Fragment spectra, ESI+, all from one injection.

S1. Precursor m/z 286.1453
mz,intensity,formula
240.1394,100,C16H18NO+ loss of CH2O2
286.1461,27,C17H20NO3+ (precursor)
241.1426,18,
91.0547,16,C7H7+
182.0980,12,C13H12N+
103.0550,11,C8H7+
196.1134,11,C14H14N+ loss of C3H6O3
94.0658,9,C6H8N+
198.1272,7,C14H16N+ loss of C3H4O3
197.1185,6,C11H17O3+ loss of C6H3N
Which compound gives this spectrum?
C17H20NO3+; most likely C17H19NO3 as [M+H]+. No structure assigned. Class: Phenylpropanoic acids. Confidence 1.00. Retention 744 s.

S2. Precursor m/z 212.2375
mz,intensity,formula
212.2379,100,C14H30N+ (precursor)
83.0854,14,C6H11+
69.0699,10,C5H9+
97.1014,9,C7H13+
71.0854,3,C5H11+
Best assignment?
Ion formula C14H30N+; adduct and structure open. Confidence 1.00. Retention 822 s.

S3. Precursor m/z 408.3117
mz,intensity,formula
354.2804,100,C24H36NO+ loss of 3 H2O
337.2538,66,C24H33O+ loss of H9NO3
319.2429,32,C24H31+ loss of H11NO4
355.2837,27,
227.1432,22,
338.2572,18,
105.0705,17,C8H9+
209.1334,17,C16H17+
100.0759,14,C5H10NO+
119.0862,14,C9H11+
Annotation?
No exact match. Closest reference: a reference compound, CC(C)CNC(=O)CCC(C)C1CCC2C3C(O)CC4CC(O)CCC4(C)C3CC(O)C12C ([M+H]+ 464.3734), shifted by -56.0626 (-C4H8). That gives C24H41NO4 ([M+H]+). The link is tentative. Retention 738 s.

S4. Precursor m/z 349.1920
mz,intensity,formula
349.1924,100,C22H25N2O2+ (precursor)
105.0700,15,C8H9+
104.0621,15,
303.1871,9,C21H23N2+ loss of CH2O2
94.0652,8,C6H8N+
185.1205,6,
79.0545,4,C6H7+
What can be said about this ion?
Ion formula C22H25N2O2+; adduct and structure open. Confidence 0.98. Retention 657 s.

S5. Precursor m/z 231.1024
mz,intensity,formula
185.0968,100,C13H13O+ loss of CH2O2
186.1001,14,
141.0704,13,C11H9+ loss of C3H6O3
170.0729,12,
153.0703,8,C12H9+ loss of C2H6O3
115.0545,8,C9H7+
142.0775,6,
152.0624,6,
169.0653,5,C12H9O+ loss of C2H6O2
158.0730,4,
Identity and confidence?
C14H15O3+; most likely C14H14O3 as [M+H]+. No structure assigned. Class: Naphthalenes. Confidence 1.00. Retention 741 s.

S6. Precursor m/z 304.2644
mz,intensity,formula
246.2224,100,C17H28N+ loss of C3H6O
105.0701,34,C8H9+
247.2253,18,
79.0543,7,C6H7+
103.0542,7,C8H7+
304.2650,4,C20H34NO+ (precursor)
Annotation?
C20H34NO+; most likely C20H33NO as [M+H]+. No structure assigned. Class: Benzene and substituted derivatives. Confidence 0.96. Retention 794 s.

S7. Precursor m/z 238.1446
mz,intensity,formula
192.1389,100,C12H18NO+ loss of CH2O2
238.1448,17,C13H20NO3+ (precursor)
94.0654,16,C6H8N+
193.1419,14,
174.1287,11,C12H16N+ loss of CH2O2 + H2O
134.0960,7,C9H12N+
148.1121,6,C10H14N+ loss of C3H6O3
120.0809,5,C8H10N+
What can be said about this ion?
C13H20NO3+; most likely C13H19NO3 as [M+H]+. No structure assigned. Confidence 0.95. Retention 685 s.

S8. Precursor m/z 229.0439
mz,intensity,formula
144.0449,100,C9H6NO+ loss of C3H3NS
116.0498,34,C8H6N+
86.0060,30,C3H4NS+
89.0389,11,C7H5+
145.0479,8,
229.0454,6,C12H9N2OS+ (precursor)
Best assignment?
C12H9N2OS+; most likely C12H8N2OS as [M+H]+. No structure assigned. Confidence 0.99. Retention 723 s.
Chance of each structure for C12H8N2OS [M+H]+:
  Indothiazinone, O=C(c1nccs1)c1c[nH]c2ccccc12: 0.30
  O=C(c1cncs1)c1c[nH]c2ccccc12 (in silico): 0.06
  not listed: 0.64

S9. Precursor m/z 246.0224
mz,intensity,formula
228.0123,100,
172.0223,19,C10H6NS+ loss of C2H2O3
229.0151,15,
140.0499,8,C10H6N+
145.0116,8,C9H5S+
246.0232,7,C12H8NO3S+ (precursor)
184.0217,6,C11H6NS+ loss of CH2O3
157.0291,4,
230.0085,3,
128.0499,3,
What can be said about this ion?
C12H8NO3S+; most likely C12H7NO3S as [M+H]+. No structure assigned. Confidence 0.99. Retention 656 s.

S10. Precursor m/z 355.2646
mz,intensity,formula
355.2649,100,C24H35O2+ (precursor)
105.0705,18,C8H9+
119.0862,14,C9H11+
91.0547,14,C7H7+
245.1545,14,C16H21O2+
213.1647,13,C16H21+
145.1021,12,C11H13+
107.0862,11,C8H11+
81.0701,10,C6H9+
159.1176,9,C12H15+
What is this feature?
Ion formula C24H35O2+; adduct and structure open. Class: Steroids and steroid derivatives. May be an in-source fragment. Confidence 1.00. Retention 782 s.

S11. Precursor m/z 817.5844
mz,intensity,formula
355.2653,100,C24H35O2+
373.2761,88,C24H37O3+
356.2684,25,
374.2795,22,
213.1649,9,C16H21+
145.1020,7,C11H13+
199.1491,7,C15H19+
239.1806,6,C18H23+
159.1177,6,C12H15+
185.1334,6,C14H17+
What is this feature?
Ion formula C48H81O10+; adduct and structure open. Class: Steroids and steroid derivatives. Confidence 1.00. Retention 783 s.
Chance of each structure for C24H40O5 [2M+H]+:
  cholic acid, CC(CCC(=O)O)C1CCC2C3C(O)CC4CC(O)CCC4(C)C3CC(O)C12C: 0.30
  not listed: 0.70

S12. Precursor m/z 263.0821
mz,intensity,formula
263.0824,100,C16H11N2O2+ (precursor)
190.0656,33,C14H8N+ loss of C2H3NO2
245.0714,27,C16H9N2O+ loss of H2O
216.0691,22,
217.0757,15,C15H9N2+ loss of CH2O2
191.0697,7,
246.0740,5,
189.0581,4,
188.0503,4,
204.1749,3,
Annotation?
C16H11N2O2+; most likely C16H10N2O2 as [M+H]+. No structure assigned. Confidence 0.95. Retention 658 s.
Chance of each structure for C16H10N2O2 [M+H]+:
  5,8-dihydroquinolino[3,4-c]quinoline-6,7-dione, O=c1[nH]c2ccccc2c2c1c(=O)[nH]c1ccccc12: 0.07
  6H-indolo[2,3-b]quinoline-4-carboxylic acid, O=C(O)c1cccc2cc3c(nc12)[nH]c1ccccc13: 0.07
  5H-indolo[3,2-b]quinoline-11-carboxylic acid, O=C(O)c1c2nc3ccccc3c-2[nH]c2ccccc12: 0.06
  not listed: 0.80

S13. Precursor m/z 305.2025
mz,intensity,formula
305.2029,100,C21H25N2+ (precursor)
105.0702,12,C8H9+
95.0604,8,C5H7N2+
110.0841,8,
109.0768,6,C6H9N2+
79.0541,5,C6H7+
103.0539,4,C8H7+
94.0658,4,C6H8N+
104.0620,4,
123.0916,4,C7H11N2+
Best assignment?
Ion formula C21H25N2+; adduct and structure open. Confidence 0.99. Retention 718 s.

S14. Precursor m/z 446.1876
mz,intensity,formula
321.1029,100,C14H17N4O3S+
304.0764,58,C14H14N3O3S+
286.0658,39,C14H12N3O2S+
103.0548,32,C8H7+
167.0170,29,C8H7O2S+
100.1126,25,C6H14N+
347.0821,25,C15H15N4O4S+ loss of C6H13N
93.0452,22,C5H5N2+
322.1048,16,
131.0606,16,C8H7N2+
What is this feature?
C21H28N5O4S+; most likely C21H27N5O4S as [M+H]+. No structure assigned. Confidence 0.99. Retention 731 s.

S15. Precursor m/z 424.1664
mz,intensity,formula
250.1131,100,
182.0500,74,C6H8N5S+
194.0504,54,C7H8N5S+
134.0466,21,C5H4N5+
251.1155,17,
424.1667,16,C18H26N5O5S+ (precursor)
165.0233,11,C6H5N4S+
183.0520,5,
195.0535,5,
252.1089,4,
What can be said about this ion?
C18H26N5O5S+; most likely C18H25N5O5S as [M+H]+. No structure assigned. Class: Purine nucleosides. Confidence 0.99. Retention 739 s.
Chance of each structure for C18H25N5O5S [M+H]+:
  CSc1nc(NCC=C(C)C)c2ncn(C3OC(COC(C)=O)C(O)C3O)c2n1 (in silico): 0.11
  not listed: 0.89

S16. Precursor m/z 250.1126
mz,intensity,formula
182.0500,100,C6H8N5S+ loss of C5H8
250.1128,22,C11H16N5S+ (precursor)
134.0463,15,C5H4N5+
194.0506,12,C7H8N5S+ loss of C4H8
183.0523,8,
69.0700,6,C5H9+
107.0354,4,C4H3N4+
184.0458,3,
165.0232,3,
149.9996,3,
Best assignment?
C11H16N5S+; most likely C11H15N5S as [M+H]+. No structure assigned. Class: Imidazopyrimidines. Confidence 0.97. Retention 683 s.
Chance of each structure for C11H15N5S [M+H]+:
  N-(3-methylbut-2-enyl)-2-methylsulfanyl-7H-purin-6-amine, CSc1nc(NCC=C(C)C)c2[nH]cnc2n1: 0.34
  not listed: 0.66

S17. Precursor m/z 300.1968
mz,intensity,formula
216.1391,100,C14H18NO+ loss of C5H8O
105.0702,28,C8H9+
217.1424,16,
85.0649,11,C5H9O+
79.0545,6,C6H7+
300.1961,6,C19H26NO2+ (precursor)
103.0545,5,C8H7+
282.1859,4,C19H24NO+ loss of H2O
77.0386,4,
124.0757,3,
Identity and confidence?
Tentative composition C19H26NO2+. Confidence 0.60. Retention 722 s.

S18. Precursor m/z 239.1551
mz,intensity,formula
239.1553,100,C16H19N2+ (precursor)
182.0844,33,
181.0768,17,C12H9N2+ loss of C4H10
154.0661,8,C11H8N+ loss of C5H11N
155.0730,4,
183.0872,4,
195.0919,3,C13H11N2+ loss of C3H8
224.9698,2,
127.0420,1,
115.0549,1,
Which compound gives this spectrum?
Ion formula C16H19N2+; adduct and structure open. Confidence 1.00. Retention 644 s.

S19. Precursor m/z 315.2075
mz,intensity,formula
315.2078,100,C19H27N2O2+ (precursor)
105.0698,13,C8H9+
269.2015,12,C18H25N2+ loss of CH2O2
201.1388,5,C13H17N2+
104.0621,3,
110.0837,3,
94.0656,3,C6H8N+
106.0728,3,
79.0543,2,C6H7+
270.2067,2,
Annotation?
C19H27N2O2+; most likely C19H26N2O2 as [M+H]+. No structure assigned. Confidence 0.84. Retention 639 s.

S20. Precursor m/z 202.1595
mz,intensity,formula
202.1598,100,C14H20N+ (precursor)
160.1125,22,C11H14N+ loss of C3H6
146.0967,21,C10H12N+ loss of C4H8
130.0654,18,C9H8N+ loss of C5H12
172.1127,14,C12H14N+ loss of C2H6
131.0729,13,
186.1285,7,C13H16N+ loss of CH4
144.0814,7,C10H10N+ loss of C4H10
158.0971,5,C11H12N+ loss of C3H8
Best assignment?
Ion formula C14H20N+; adduct and structure open. Confidence 0.99. Retention 764 s.

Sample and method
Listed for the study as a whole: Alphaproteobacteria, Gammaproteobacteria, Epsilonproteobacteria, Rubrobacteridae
Mass spectrometer: maXis
Study design: Sixty difficult-to-grow marine and terrestrial bacterial strains from four phyla were cultivated and their intracellular metabolomes profiled by LC-MS/MS. The aim was to compare metabolic potential across strains and phyla and pre-select promising producers of novel natural products. The design has one extract per strain and no treatment groups.
Run details: extract: acetone extract of biomass; material: bacterial cells; method: C18 reversed phase, positive ESI, maXis QToF
Study: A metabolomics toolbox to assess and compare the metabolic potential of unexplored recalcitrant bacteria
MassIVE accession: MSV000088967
